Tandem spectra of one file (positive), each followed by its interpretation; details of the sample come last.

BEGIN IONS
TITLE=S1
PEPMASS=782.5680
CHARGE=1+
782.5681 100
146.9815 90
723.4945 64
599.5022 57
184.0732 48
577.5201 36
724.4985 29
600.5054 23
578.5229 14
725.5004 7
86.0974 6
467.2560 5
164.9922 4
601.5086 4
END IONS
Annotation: Ion C42H82NNaO8P+, likely [M+Na]+ of C42H82NO8P; structure open. Likely class: Glycerophospholipids. RT 8.9 min.
Assigned peaks: m/z 86.0974 C5H12N+; m/z 146.9815 C2H5NaO4P+; m/z 164.9922 C2H7NaO5P+; m/z 467.2560 C23H41NaO6P+; m/z 723.4945 C39H73NaO8P+; m/z 782.5681 C42H82NNaO8P+ (precursor)

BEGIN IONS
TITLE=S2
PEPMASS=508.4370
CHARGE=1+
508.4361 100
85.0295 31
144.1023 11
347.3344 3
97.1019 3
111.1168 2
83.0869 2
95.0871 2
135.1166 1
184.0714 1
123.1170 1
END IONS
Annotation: acylcarnitine; CAR 24:2; C31H57NO4; [M+H]+. RT 9.0 min.
Assigned peaks: m/z 85.0295 C4H5O2+; m/z 97.1019 C7H13+; m/z 111.1168 C8H15+; m/z 123.1170 C9H15+; m/z 135.1166 C10H15+; m/z 144.1023 C7H14NO2+; m/z 508.4361 C31H58NO4+ (precursor)

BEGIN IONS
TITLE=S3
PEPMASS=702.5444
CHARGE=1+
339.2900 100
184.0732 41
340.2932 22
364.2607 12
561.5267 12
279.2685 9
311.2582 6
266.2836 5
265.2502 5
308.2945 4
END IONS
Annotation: The ion is C39H77NO7P+. Likely class: Glycerophospholipids. RT 9.2 min.
Assigned peaks: m/z 266.2836 C18H36N+; m/z 279.2685 C19H35O+; m/z 308.2945 C20H38NO+; m/z 311.2582 C19H35O3+; m/z 339.2900 C21H39O3+; m/z 364.2607 C18H39NO4P+; m/z 561.5267 C37H69O3+

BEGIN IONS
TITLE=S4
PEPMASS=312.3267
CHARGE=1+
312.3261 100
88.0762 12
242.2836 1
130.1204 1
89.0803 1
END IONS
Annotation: Ion C20H42NO+, likely [M+H]+ of C20H41NO; structure open. RT 9.4 min.
Assigned peaks: m/z 88.0762 C4H10NO+; m/z 242.2836 C16H36N+; m/z 312.3261 C20H42NO+ (precursor)
Ranked candidates for C20H41NO [M+H]+: N-hexadecylbutanamide, CCCCCCCCCCCCCCCCNC(=O)CCC: 0.14; N-hexadecyl-2-methylpropanamide, CCCCCCCCCCCCCCCCNC(=O)C(C)C: 0.05; other: 0.81

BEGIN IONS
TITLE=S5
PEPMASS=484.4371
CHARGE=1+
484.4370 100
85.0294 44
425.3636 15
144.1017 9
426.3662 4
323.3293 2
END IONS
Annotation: [M+H]+ of CAR 22:0, C29H57NO4 (rule-based lipid annotation). RT 9.4 min.
Assigned peaks: m/z 85.0294 C4H5O2+; m/z 144.1017 C7H14NO2+; m/z 323.3293 C22H43O+; m/z 425.3636 C26H49O4+; m/z 484.4370 C29H58NO4+ (precursor)

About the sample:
Source given for the study: food metagenome
MS platform: maXis
Preparation in this study: Food samples extracted and analysed by untargeted LC-MS/MS on a Bruker maXis qTOF; injection volume and dilution vary between runs.
Run details: material: Veal_NS_raw
Study: Qemistree Food data set with inputs
Keywords: food, metabolome, Global FoodOmics
